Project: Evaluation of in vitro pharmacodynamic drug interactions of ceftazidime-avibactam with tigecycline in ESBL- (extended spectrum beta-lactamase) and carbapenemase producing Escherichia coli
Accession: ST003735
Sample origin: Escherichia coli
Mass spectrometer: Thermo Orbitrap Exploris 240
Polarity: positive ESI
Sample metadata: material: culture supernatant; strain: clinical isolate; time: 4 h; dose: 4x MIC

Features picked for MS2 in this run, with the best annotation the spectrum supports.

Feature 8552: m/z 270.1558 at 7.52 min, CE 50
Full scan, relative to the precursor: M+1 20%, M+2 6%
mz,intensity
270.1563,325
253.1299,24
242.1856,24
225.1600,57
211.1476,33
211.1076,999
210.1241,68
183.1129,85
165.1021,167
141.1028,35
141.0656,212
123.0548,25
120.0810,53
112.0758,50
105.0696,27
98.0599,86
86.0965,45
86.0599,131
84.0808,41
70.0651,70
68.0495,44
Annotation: Ion C11H20N5O3+, likely [M+H]+ of C11H19N5O3; structure open. Likely class: Carboxylic acids and derivatives.
Fragment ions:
- m/z 68.0495 C4H6N+
- m/z 70.0651 C4H8N+
- m/z 84.0808 C5H10N+
- m/z 86.0599 C4H8NO+
- m/z 86.0965 C5H12N+
- m/z 98.0599 C5H8NO+
- m/z 112.0758 C6H10NO+
- m/z 120.0810 C8H10N+
- m/z 141.0656 C6H9N2O2+
- m/z 165.1021 C9H13N2O+
- m/z 183.1129 C9H15N2O2+
- m/z 210.1241 C10H16N3O2+
- m/z 211.1076 C10H15N2O3+
- m/z 270.1563 C11H20N5O3+ precursor
Ranked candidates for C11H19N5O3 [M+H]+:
- N=C(N)NCCCC1NC(=O)C2CC(O)CN2C1=O (in silico): 0.20
- none of these: 0.80

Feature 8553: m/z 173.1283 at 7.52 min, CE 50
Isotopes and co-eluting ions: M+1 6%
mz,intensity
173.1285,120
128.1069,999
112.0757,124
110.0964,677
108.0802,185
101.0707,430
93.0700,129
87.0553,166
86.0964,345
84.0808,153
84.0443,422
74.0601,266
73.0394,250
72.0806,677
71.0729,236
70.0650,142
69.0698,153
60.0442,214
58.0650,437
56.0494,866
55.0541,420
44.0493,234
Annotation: The ion is C8H17N2O2+.
Fragment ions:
- m/z 44.0493 C2H6N+
- m/z 55.0541 C4H7+
- m/z 56.0494 C3H6N+
- m/z 58.0650 C3H8N+
- m/z 60.0442 C2H6NO+
- m/z 69.0698 C5H9+
- m/z 70.0650 C4H8N+
- m/z 72.0806 C4H10N+
- m/z 73.0394 C2H5N2O+
- m/z 74.0601 C3H8NO+
- m/z 84.0443 C4H6NO+
- m/z 84.0808 C5H10N+
- m/z 86.0964 C5H12N+
- m/z 87.0553 C3H7N2O+
- m/z 93.0700 C7H9+
- m/z 101.0707 C4H9N2O+
- m/z 108.0802 C7H10N+
- m/z 110.0964 C7H12N+
- m/z 112.0757 C6H10NO+
- m/z 128.1069 C7H14NO+
- m/z 173.1285 C8H17N2O2+ precursor

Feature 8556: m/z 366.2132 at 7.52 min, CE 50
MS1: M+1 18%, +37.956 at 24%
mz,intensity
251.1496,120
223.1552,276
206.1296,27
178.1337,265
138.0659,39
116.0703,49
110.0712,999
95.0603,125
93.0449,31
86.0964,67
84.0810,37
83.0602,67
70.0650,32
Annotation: Ion C17H28N5O4+, likely [M+H]+ of C17H27N5O4; structure open. Likely class: Carboxylic acids and derivatives.
Fragment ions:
- m/z 83.0602 C4H7N2+
- m/z 86.0964 C5H12N+
- m/z 95.0603 C5H7N2+
- m/z 110.0712 C5H8N3+
- m/z 116.0703 C5H10NO2+
- m/z 178.1337 C10H16N3+
- m/z 223.1552 C11H19N4O+
- m/z 251.1496 C12H19N4O2+
Ranked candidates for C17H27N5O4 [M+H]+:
- CC(C)CC(NC(=O)C(N)Cc1cnc[nH]1)C(=O)N1CCCC1C(=O)O: 0.44
- CCC(C)C(NC(=O)C(N)Cc1cnc[nH]1)C(=O)N1CCCC1C(=O)O: 0.16
- none of these: 0.40

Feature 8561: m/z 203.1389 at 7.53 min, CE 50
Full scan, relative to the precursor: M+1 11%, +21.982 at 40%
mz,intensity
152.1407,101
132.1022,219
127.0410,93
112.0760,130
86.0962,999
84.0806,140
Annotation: Ion C9H19N2O3+, likely [M+H]+ of C9H18N2O3; structure open. Likely class: Carboxylic acids and derivatives.
Fragment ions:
- m/z 84.0806 C5H10N+
- m/z 86.0962 C5H12N+
- m/z 112.0760 C6H10NO+
- m/z 132.1022 C6H14NO2+
Ranked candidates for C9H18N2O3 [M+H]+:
- Ala-Ile, CCC(C)C(NC(=O)C(C)N)C(=O)O: 0.23
- Ala-Leu, CC(C)CC(NC(=O)C(C)N)C(=O)O: 0.04
- none of these: 0.73

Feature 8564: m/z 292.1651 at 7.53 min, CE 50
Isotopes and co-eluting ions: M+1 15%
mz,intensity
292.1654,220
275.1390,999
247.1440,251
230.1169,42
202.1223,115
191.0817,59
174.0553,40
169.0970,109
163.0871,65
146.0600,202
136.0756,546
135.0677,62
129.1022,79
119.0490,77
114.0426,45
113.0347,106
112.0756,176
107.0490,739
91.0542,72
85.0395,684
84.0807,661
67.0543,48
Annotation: The ion is C15H22N3O3+. Likely class: Carboxylic acids and derivatives.
Fragment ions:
- m/z 67.0543 C5H7+
- m/z 84.0807 C5H10N+
- m/z 85.0395 C3H5N2O+
- m/z 91.0542 C7H7+
- m/z 107.0490 C7H7O+
- m/z 112.0756 C6H10NO+
- m/z 113.0347 C4H5N2O2+
- m/z 119.0490 C8H7O+
- m/z 129.1022 C6H13N2O+
- m/z 136.0756 C8H10NO+
- m/z 146.0600 C9H8NO+
- m/z 163.0871 C9H11N2O+
- m/z 169.0970 C8H13N2O2+
- m/z 174.0553 C10H8NO2+
- m/z 191.0817 C10H11N2O2+
- m/z 202.1223 C13H16NO+
- m/z 230.1169 C14H16NO2+
- m/z 247.1440 C14H19N2O2+
- m/z 275.1390 C15H19N2O3+
- m/z 292.1654 C15H22N3O3+ precursor

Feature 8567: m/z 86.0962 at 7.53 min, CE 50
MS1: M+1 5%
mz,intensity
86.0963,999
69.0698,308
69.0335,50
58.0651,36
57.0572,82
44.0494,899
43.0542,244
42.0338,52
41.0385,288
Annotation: The ion is C5H12N+. Possibly formed in the source.
Fragment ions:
- m/z 41.0385 C3H5+
- m/z 42.0338 C2H4N+
- m/z 43.0542 C3H7+
- m/z 44.0494 C2H6N+
- m/z 69.0698 C5H9+
- m/z 86.0963 C5H12N+ precursor

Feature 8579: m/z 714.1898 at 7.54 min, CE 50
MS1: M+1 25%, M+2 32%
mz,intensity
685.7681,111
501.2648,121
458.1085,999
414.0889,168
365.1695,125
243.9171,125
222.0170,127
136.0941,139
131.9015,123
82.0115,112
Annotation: No confident match or formula.

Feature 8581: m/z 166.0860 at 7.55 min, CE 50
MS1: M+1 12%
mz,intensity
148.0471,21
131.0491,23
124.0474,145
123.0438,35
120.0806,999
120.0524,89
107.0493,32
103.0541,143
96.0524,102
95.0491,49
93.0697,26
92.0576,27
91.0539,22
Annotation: Phenylalanine, C9H11NO2, [M+H]+, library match (level 2). SMILES NC(Cc1ccccc1)C(=O)O. Compound class: Organic acids and derivatives > Carboxylic acids and derivatives.
Fragment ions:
- m/z 91.0539 C7H7+
- m/z 93.0697 C7H9+
- m/z 103.0541 C8H7+
- m/z 107.0493 C7H7O+
- m/z 120.0806 C8H10N+
- m/z 131.0491 C9H7O+

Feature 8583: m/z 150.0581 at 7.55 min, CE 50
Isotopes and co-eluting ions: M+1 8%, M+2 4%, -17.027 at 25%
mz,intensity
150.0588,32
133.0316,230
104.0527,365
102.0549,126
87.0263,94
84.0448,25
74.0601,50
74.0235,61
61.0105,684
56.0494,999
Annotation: C5H11NO2S, seen as [M+H]+. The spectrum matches Methionine, C(N)(CCSC)C(=O)O (MSI level 2). Compound class: Organic acids and derivatives / Carboxylic acids and derivatives.
Fragment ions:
- m/z 56.0494 C3H6N+
- m/z 61.0105 C2H5S+
- m/z 74.0235 C2H4NO2+
- m/z 74.0601 C3H8NO+
- m/z 84.0448 C4H6NO+
- m/z 87.0263 C4H7S+
- m/z 102.0549 C4H8NO2+
- m/z 104.0527 C4H10NS+
- m/z 133.0316 C5H9O2S+
- m/z 150.0588 C5H12NO2S+ precursor

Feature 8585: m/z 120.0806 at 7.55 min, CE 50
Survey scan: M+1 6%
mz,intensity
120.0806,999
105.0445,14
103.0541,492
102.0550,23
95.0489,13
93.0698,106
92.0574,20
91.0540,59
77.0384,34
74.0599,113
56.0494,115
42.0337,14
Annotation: The ion is C8H10N+. Possibly formed in the source.
Fragment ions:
- m/z 56.0494 C3H6N+
- m/z 77.0384 C6H5+
- m/z 91.0540 C7H7+
- m/z 93.0698 C7H9+
- m/z 103.0541 C8H7+
- m/z 120.0806 C8H10N+ precursor

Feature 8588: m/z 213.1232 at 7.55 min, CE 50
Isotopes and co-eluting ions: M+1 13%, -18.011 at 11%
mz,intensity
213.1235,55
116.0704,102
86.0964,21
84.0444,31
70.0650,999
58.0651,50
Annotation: Ion C10H17N2O3+, likely [M+H]+ of C10H16N2O3; structure open. Likely class: Carboxylic acids and derivatives.
Fragment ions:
- m/z 58.0651 C3H8N+
- m/z 70.0650 C4H8N+
- m/z 116.0704 C5H10NO2+
- m/z 213.1235 C10H17N2O3+ precursor
Ranked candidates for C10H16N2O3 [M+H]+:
- Pro-Pro, O=C(O)C1CCCN1C(=O)C1CCCN1: 0.35
- none of these: 0.65

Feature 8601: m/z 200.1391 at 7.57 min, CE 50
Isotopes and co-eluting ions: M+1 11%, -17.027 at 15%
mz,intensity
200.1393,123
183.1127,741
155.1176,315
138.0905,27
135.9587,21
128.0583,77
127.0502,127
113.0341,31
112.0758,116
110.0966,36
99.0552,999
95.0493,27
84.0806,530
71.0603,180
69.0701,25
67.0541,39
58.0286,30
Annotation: The ion is C9H18N3O2+. Likely class: Carboxylic acids and derivatives.
Fragment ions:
- m/z 71.0603 C3H7N2+
- m/z 84.0806 C5H10N+
- m/z 99.0552 C4H7N2O+
- m/z 112.0758 C6H10NO+
- m/z 127.0502 C5H7N2O2+
- m/z 155.1176 C8H15N2O+
- m/z 183.1127 C9H15N2O2+
- m/z 200.1393 C9H18N3O2+ precursor
Ranked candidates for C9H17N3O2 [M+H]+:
- 3-(4-aminobutyl)-6-methylpiperazine-2,5-dione, CC1NC(=O)C(CCCCN)NC1=O: 0.27
- none of these: 0.73
